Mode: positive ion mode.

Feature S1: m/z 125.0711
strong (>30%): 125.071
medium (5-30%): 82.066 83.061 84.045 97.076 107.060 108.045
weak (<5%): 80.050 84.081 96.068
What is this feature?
Ion formula C6H9N2O+; adduct and structure open. Retention 10.0 min.
Fragment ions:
- 80.050: C5H6N+
- 82.066: C5H8N+
- 83.061: C4H7N2+
- 84.045: C4H6NO+
- 97.076: C5H9N2+
- 107.060: C6H7N2+
- 108.045: C6H6NO+
- 125.071: C6H9N2O+ precursor

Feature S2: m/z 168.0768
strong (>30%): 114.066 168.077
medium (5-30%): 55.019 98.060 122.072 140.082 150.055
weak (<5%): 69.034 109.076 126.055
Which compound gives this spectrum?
Ion formula C7H10N3O2+; adduct and structure open. Retention 10.0 min.
Fragment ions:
- 55.019: C3H3O+
- 98.060: C5H8NO+
- 109.076: C6H9N2+
- 114.066: C4H8N3O+
- 122.072: C6H8N3+
- 126.055: C6H8NO2+
- 140.082: C6H10N3O+
- 168.077: C7H10N3O2+ precursor

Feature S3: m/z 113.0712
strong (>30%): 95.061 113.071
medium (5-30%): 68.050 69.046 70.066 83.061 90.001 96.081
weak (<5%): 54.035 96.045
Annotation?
Ion C5H9N2O+, likely [M+H]+ of C5H8N2O; structure open. Retention 9.8 min.
Fragment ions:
- 54.035: C3H4N+
- 68.050: C4H6N+
- 69.046: C3H5N2+
- 70.066: C4H8N+
- 83.061: C4H7N2+
- 95.061: C5H7N2+
- 96.045: C5H6NO+
- 113.071: C5H9N2O+ precursor
Possible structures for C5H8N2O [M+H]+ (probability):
- 3-(2-oxoethylamino)propanenitrile, N#CCCNCC=O, p=0.12
- 2H-pyrimidin-1-ylmethanol, OCN1C=CC=NC1, p=0.09
- something else, p=0.79

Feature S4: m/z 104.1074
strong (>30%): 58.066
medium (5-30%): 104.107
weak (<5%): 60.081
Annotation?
Ion formula C5H14NO+; adduct and structure open. Retention 9.8 min.
Fragment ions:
- 58.066: C3H8N+
- 60.081: C3H10N+
- 104.107: C5H14NO+ precursor

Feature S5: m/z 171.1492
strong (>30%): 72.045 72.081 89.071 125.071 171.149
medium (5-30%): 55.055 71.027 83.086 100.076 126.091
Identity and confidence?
Ion C9H19N2O+, likely [M+H]+ of C9H18N2O; structure open. Retention 10.0 min.
Fragment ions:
- 55.055: C4H7+
- 72.045: C3H6NO+
- 72.081: C4H10N+
- 83.086: C6H11+
- 89.071: C3H9N2O+
- 100.076: C5H10NO+
- 126.091: C7H12NO+
- 171.149: C9H19N2O+ precursor
Possible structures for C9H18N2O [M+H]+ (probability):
- 3-Cyclohexyl-1,1-dimethylurea, CN(C)C(=O)NC1CCCCC1, p=0.15
- something else, p=0.85

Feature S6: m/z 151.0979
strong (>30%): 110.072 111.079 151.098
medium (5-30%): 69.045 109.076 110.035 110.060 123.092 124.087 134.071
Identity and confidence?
Ion formula C7H11N4+; adduct and structure open. Retention 10.0 min.
Fragment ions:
- 69.045: C3H5N2+
- 109.076: C6H9N2+
- 110.072: C5H8N3+
- 124.087: C6H10N3+
- 134.071: C7H8N3+
- 151.098: C7H11N4+ precursor

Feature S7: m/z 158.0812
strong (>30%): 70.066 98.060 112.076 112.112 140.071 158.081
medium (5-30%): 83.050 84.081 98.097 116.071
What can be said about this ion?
Ion formula C7H12NO3+; adduct and structure open. Retention 9.8 min.
Fragment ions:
- 70.066: C4H8N+
- 83.050: C5H7O+
- 84.081: C5H10N+
- 98.060: C5H8NO+
- 112.076: C6H10NO+
- 116.071: C5H10NO2+
- 140.071: C7H10NO2+
- 158.081: C7H12NO3+ precursor

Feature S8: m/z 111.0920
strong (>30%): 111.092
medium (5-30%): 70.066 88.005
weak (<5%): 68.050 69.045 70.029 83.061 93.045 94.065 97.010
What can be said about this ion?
Ion formula C6H11N2+; adduct and structure open. Retention 10.0 min.
Fragment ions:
- 68.050: C4H6N+
- 69.045: C3H5N2+
- 70.066: C4H8N+
- 83.061: C4H7N2+
- 94.065: C6H8N+
- 111.092: C6H11N2+ precursor

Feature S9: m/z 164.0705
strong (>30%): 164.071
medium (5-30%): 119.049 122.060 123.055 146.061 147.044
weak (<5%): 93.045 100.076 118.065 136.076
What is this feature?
Ion formula C9H10NO2+; adduct and structure open. Retention 9.5 min.
Fragment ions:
- 118.065: C8H8N+
- 119.049: C8H7O+
- 122.060: C7H8NO+
- 136.076: C8H10NO+
- 146.061: C9H8NO+
- 147.044: C9H7O2+
- 164.071: C9H10NO2+ precursor

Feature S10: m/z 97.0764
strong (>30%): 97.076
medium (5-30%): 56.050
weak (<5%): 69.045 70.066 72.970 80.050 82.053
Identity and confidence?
Ion formula C5H9N2+; adduct and structure open. Retention 9.9 min.
Fragment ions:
- 56.050: C3H6N+
- 69.045: C3H5N2+
- 70.066: C4H8N+
- 80.050: C5H6N+
- 97.076: C5H9N2+ precursor

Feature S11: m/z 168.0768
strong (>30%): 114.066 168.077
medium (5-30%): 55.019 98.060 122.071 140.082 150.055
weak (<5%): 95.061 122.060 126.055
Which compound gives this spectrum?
Ion formula C7H10N3O2+; adduct and structure open. Retention 9.8 min.
Fragment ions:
- 55.019: C3H3O+
- 95.061: C5H7N2+
- 98.060: C5H8NO+
- 114.066: C4H8N3O+
- 122.071: C6H8N3+
- 126.055: C6H8NO2+
- 140.082: C6H10N3O+
- 168.077: C7H10N3O2+ precursor

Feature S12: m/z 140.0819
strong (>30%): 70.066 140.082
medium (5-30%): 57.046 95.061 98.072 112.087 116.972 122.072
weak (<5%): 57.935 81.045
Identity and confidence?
Ion formula C6H10N3O+; adduct and structure open. Retention 10.0 min.
Fragment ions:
- 57.046: C2H5N2+
- 70.066: C4H8N+
- 81.045: C4H5N2+
- 95.061: C5H7N2+
- 98.072: C4H8N3+
- 112.087: C5H10N3+
- 122.072: C6H8N3+
- 140.082: C6H10N3O+ precursor

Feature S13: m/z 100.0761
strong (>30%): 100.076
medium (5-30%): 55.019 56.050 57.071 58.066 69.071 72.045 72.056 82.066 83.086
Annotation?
Ion formula C5H10NO+; adduct and structure open. Retention 9.7 min.
Fragment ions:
- 55.019: C3H3O+
- 56.050: C3H6N+
- 57.071: C4H9+
- 58.066: C3H8N+
- 72.045: C3H6NO+
- 82.066: C5H8N+
- 100.076: C5H10NO+ precursor

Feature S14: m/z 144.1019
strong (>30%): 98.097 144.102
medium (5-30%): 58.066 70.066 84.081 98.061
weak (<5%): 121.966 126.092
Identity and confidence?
Ion formula C7H14NO2+; adduct and structure open. Retention 9.9 min.
Fragment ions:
- 58.066: C3H8N+
- 70.066: C4H8N+
- 84.081: C5H10N+
- 98.061: C5H8NO+
- 98.097: C6H12N+
- 144.102: C7H14NO2+ precursor

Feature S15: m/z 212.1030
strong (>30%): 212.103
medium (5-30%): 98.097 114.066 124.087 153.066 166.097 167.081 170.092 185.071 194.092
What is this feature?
Ion C9H14N3O3+, likely [M+H]+ of C9H13N3O3; structure open. Retention 9.6 min.
Fragment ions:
- 98.097: C6H12N+
- 114.066: C4H8N3O+
- 124.087: C6H10N3+
- 153.066: C7H9N2O2+
- 166.097: C8H12N3O+
- 167.081: C8H11N2O2+
- 170.092: C7H12N3O2+
- 194.092: C9H12N3O2+
- 212.103: C9H14N3O3+ precursor

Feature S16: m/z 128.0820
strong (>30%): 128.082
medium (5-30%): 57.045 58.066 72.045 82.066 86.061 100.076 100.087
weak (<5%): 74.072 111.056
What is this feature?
Ion formula C5H10N3O+; adduct and structure open. Retention 9.6 min.
Fragment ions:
- 57.045: C2H5N2+
- 58.066: C3H8N+
- 72.045: C3H6NO+
- 86.061: C4H8NO+
- 100.087: C4H10N3+
- 111.056: C5H7N2O+
- 128.082: C5H10N3O+ precursor

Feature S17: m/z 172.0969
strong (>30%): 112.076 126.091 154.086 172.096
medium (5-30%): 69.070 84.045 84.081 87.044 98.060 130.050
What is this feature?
Ion C8H14NO3+, likely [M+H]+ of C8H13NO3; structure open. Retention 9.7 min.
Fragment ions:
- 69.070: C5H9+
- 84.045: C4H6NO+
- 84.081: C5H10N+
- 87.044: C4H7O2+
- 98.060: C5H8NO+
- 112.076: C6H10NO+
- 126.091: C7H12NO+
- 130.050: C5H8NO3+
- 154.086: C8H12NO2+
- 172.096: C8H14NO3+ precursor

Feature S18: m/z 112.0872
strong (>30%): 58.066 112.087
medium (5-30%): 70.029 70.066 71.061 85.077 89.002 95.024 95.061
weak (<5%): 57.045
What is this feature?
Ion C5H10N3+, likely [M+H]+ of C5H9N3; structure open. Retention 9.9 min.
Fragment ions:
- 57.045: C2H5N2+
- 58.066: C3H8N+
- 70.066: C4H8N+
- 71.061: C3H7N2+
- 85.077: C4H9N2+
- 95.061: C5H7N2+
- 112.087: C5H10N3+ precursor

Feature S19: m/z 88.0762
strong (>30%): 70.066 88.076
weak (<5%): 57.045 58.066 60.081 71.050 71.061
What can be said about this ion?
Ion C4H10NO+, likely [M+H]+ of C4H9NO; structure open. Retention 9.7 min.
Fragment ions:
- 58.066: C3H8N+
- 70.066: C4H8N+
- 88.076: C4H10NO+ precursor
Possible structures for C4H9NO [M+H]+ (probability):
- 3-iminobutan-2-ol, CC(=N)C(C)O, p=0.06
- 4-iminobutan-2-ol, CC(O)CC=N, p=0.06
- 4-iminobutan-1-ol, N=CCCCO, p=0.05
- something else, p=0.83

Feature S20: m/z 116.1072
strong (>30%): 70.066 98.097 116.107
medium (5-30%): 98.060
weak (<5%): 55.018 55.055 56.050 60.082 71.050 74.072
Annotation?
Ion formula C6H14NO+; adduct and structure open. Retention 9.9 min.
Fragment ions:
- 55.018: C3H3O+
- 56.050: C3H6N+
- 60.082: C3H10N+
- 70.066: C4H8N+
- 98.097: C6H12N+
- 116.107: C6H14NO+ precursor

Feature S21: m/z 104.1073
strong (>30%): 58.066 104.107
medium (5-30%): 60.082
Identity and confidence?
Ion formula C5H14NO+; adduct and structure open. Retention 10.0 min.
Fragment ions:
- 58.066: C3H8N+
- 60.082: C3H10N+
- 104.107: C5H14NO+ precursor

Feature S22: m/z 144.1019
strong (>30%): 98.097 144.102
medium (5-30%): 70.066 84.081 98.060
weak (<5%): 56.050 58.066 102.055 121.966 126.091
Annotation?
Ion formula C7H14NO2+; adduct and structure open. Retention 9.7 min.
Fragment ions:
- 58.066: C3H8N+
- 70.066: C4H8N+
- 84.081: C5H10N+
- 98.060: C5H8NO+
- 98.097: C6H12N+
- 144.102: C7H14NO2+ precursor

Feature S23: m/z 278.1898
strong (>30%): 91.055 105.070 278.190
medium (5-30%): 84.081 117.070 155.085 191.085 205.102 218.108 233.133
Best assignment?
Amitriptyline, C20H23N, [M+H]+, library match (level 2). SMILES CN(C)CCC=C1c2ccccc2CCc2ccccc21. Retention 9.7 min.
Fragment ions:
- 84.081: C5H10N+
- 91.055: C7H7+ benzyl/tropylium
- 105.070: C8H9+
- 117.070: C9H9+
- 155.085: C12H11+
- 205.102: C16H13+ (*C=C1c2ccccc2CCc2ccccc21)
- 218.108: C17H14+•
- 233.133: C18H17+
- 278.190: C20H24N+ precursor

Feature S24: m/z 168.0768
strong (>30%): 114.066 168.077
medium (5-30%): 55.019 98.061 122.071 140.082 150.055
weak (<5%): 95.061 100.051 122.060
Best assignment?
Ion formula C7H10N3O2+; adduct and structure open. Retention 9.7 min.
Fragment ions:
- 55.019: C3H3O+
- 95.061: C5H7N2+
- 98.061: C5H8NO+
- 100.051: C3H6N3O+
- 114.066: C4H8N3O+
- 122.071: C6H8N3+
- 140.082: C6H10N3O+
- 168.077: C7H10N3O2+ precursor

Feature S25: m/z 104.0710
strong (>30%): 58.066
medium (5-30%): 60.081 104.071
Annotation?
Ion C4H10NO2+, likely [M+H]+ of C4H9NO2; structure open. Retention 10.0 min.
Fragment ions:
- 58.066: C3H8N+
- 60.081: C3H10N+
- 104.071: C4H10NO2+ precursor
Possible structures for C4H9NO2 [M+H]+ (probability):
- 2-aminobutyric acid, CCC(N)C(=O)O, p=0.14
- Dimethylglycine, CN(C)CC(=O)O, p=0.04
- N-Ethylglycine, CCNCC(=O)O, p=0.03
- something else, p=0.79

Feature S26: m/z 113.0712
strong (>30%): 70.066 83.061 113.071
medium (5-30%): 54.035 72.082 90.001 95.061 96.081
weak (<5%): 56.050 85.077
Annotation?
Ion formula C5H9N2O+; adduct and structure open. Retention 10.0 min.
Fragment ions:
- 54.035: C3H4N+
- 56.050: C3H6N+
- 70.066: C4H8N+
- 83.061: C4H7N2+
- 85.077: C4H9N2+
- 95.061: C5H7N2+
- 113.071: C5H9N2O+ precursor
Possible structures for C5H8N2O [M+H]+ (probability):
- 2H-pyrimidin-1-ylmethanol, OCN1C=CC=NC1, p=0.12
- N#CCCN1COC1 (in silico), p=0.03
- something else, p=0.85

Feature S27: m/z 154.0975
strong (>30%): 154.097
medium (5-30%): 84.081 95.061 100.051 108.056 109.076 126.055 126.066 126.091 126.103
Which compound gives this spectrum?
Ion C7H12N3O+, likely [M+H]+ of C7H11N3O; structure open. Retention 9.7 min.
Fragment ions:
- 84.081: C5H10N+
- 95.061: C5H7N2+
- 100.051: C3H6N3O+
- 108.056: C5H6N3+
- 109.076: C6H9N2+
- 126.066: C5H8N3O+
- 126.103: C6H12N3+
- 154.097: C7H12N3O+ precursor

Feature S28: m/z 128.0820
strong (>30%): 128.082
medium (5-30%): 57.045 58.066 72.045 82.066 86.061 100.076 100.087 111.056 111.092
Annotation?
Ion formula C5H10N3O+; adduct and structure open. Retention 9.8 min.
Fragment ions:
- 57.045: C2H5N2+
- 58.066: C3H8N+
- 72.045: C3H6NO+
- 86.061: C4H8NO+
- 100.087: C4H10N3+
- 111.056: C5H7N2O+
- 128.082: C5H10N3O+ precursor

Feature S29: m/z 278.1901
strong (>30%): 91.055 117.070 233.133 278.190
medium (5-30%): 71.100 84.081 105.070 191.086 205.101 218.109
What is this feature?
C20H23N, seen as [M+H]+. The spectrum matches Amitriptyline, CN(C)CCC=C1c2ccccc2CCc2ccccc21 (MSI level 2). Retention 9.5 min.
Fragment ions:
- 84.081: C5H10N+
- 91.055: C7H7+ benzyl/tropylium
- 105.070: C8H9+
- 117.070: C9H9+
- 191.086: C15H11+
- 205.101: C16H13+ (*C=C1c2ccccc2CCc2ccccc21)
- 218.109: C17H14+•
- 233.133: C18H17+
- 278.190: C20H24N+ precursor

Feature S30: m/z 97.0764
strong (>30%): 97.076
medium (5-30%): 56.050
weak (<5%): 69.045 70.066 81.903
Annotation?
Ion formula C5H9N2+; adduct and structure open. Retention 9.7 min.
Fragment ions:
- 56.050: C3H6N+
- 69.045: C3H5N2+
- 70.066: C4H8N+
- 97.076: C5H9N2+ precursor

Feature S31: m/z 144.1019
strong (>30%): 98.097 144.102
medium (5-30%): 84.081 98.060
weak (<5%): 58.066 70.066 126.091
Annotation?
Ion formula C7H14NO2+; adduct and structure open. Retention 9.5 min.
Fragment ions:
- 70.066: C4H8N+
- 84.081: C5H10N+
- 98.060: C5H8NO+
- 98.097: C6H12N+
- 144.102: C7H14NO2+ precursor

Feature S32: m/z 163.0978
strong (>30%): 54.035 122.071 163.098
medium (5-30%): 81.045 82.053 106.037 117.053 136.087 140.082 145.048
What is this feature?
Ion formula C8H11N4+; adduct and structure open. Retention 10.0 min.
Fragment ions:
- 54.035: C3H4N+
- 81.045: C4H5N2+
- 122.071: C6H8N3+
- 136.087: C7H10N3+
- 163.098: C8H11N4+ precursor

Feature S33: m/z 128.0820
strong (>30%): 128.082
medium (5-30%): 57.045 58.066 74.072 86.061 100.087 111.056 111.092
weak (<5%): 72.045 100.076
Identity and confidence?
Ion formula C5H10N3O+; adduct and structure open. Retention 10.0 min.
Fragment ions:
- 57.045: C2H5N2+
- 58.066: C3H8N+
- 72.045: C3H6NO+
- 86.061: C4H8NO+
- 100.087: C4H10N3+
- 111.056: C5H7N2O+
- 128.082: C5H10N3O+ precursor

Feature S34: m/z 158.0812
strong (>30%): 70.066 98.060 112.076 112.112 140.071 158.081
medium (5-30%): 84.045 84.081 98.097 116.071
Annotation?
Ion formula C7H12NO3+; adduct and structure open. Retention 9.6 min.
Fragment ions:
- 70.066: C4H8N+
- 84.045: C4H6NO+
- 84.081: C5H10N+
- 98.060: C5H8NO+
- 112.076: C6H10NO+
- 116.071: C5H10NO2+
- 140.071: C7H10NO2+
- 158.081: C7H12NO3+ precursor

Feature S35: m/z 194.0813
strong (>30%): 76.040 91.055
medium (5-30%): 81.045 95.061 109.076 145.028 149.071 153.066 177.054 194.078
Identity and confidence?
Ion C10H12NO3+, likely [M+H]+ of C10H11NO3; structure open. Retention 9.8 min.
Fragment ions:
- 76.040: C2H6NO2+
- 91.055: C7H7+
- 145.028: C9H5O2+
- 177.054: C10H9O3+
Possible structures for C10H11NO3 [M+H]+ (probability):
- Phenylacetylglycine, O=C(O)CNC(=O)Cc1ccccc1, p=0.35
- something else, p=0.65

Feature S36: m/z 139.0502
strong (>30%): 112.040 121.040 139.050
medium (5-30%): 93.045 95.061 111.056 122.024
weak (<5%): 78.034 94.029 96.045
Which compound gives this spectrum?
Ion C6H7N2O2+, likely [M+H]+ of C6H6N2O2; structure open. Retention 9.7 min.
Fragment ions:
- 78.034: C5H4N+
- 93.045: C5H5N2+
- 94.029: C5H4NO+
- 95.061: C5H7N2+
- 96.045: C5H6NO+
- 111.056: C5H7N2O+
- 112.040: C5H6NO2+
- 121.040: C6H5N2O+
- 122.024: C6H4NO2+
- 139.050: C6H7N2O2+ precursor
Possible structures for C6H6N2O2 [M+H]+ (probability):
- 2-aminonicotinic acid, Nc1ncccc1C(=O)O, p=0.15
- 6-aminonicotinic acid, Nc1ccc(C(=O)O)cn1, p=0.04
- something else, p=0.81

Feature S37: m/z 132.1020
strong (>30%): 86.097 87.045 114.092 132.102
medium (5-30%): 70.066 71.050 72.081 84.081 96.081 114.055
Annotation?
Ion C6H14NO2+, likely [M+H]+ of C6H13NO2; structure open. Class: Carboxylic acids and derivatives. Retention 9.5 min.
Fragment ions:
- 70.066: C4H8N+
- 71.050: C4H7O+
- 72.081: C4H10N+
- 84.081: C5H10N+
- 86.097: C5H12N+
- 87.045: C4H7O2+
- 96.081: C6H10N+
- 114.092: C6H12NO+
- 132.102: C6H14NO2+ precursor

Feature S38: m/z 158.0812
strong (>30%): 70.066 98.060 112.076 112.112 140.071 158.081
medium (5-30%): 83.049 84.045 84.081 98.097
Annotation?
Ion formula C7H12NO3+; adduct and structure open. Retention 10.0 min.
Fragment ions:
- 70.066: C4H8N+
- 83.049: C5H7O+
- 84.045: C4H6NO+
- 84.081: C5H10N+
- 98.060: C5H8NO+
- 112.076: C6H10NO+
- 140.071: C7H10NO2+
- 158.081: C7H12NO3+ precursor

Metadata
Mass spectrometer: Q Exactive Plus
Study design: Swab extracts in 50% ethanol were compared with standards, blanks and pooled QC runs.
Sample: method: positive mode, Q Exactive Plus; run type: standard; material: carnitine standard
Dataset: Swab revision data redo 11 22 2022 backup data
Keywords: mass spectrometry, Carnitine, Cyclobenzaprine, Hydroxybupropion, Phenylacetyl L-glutamine
Accession: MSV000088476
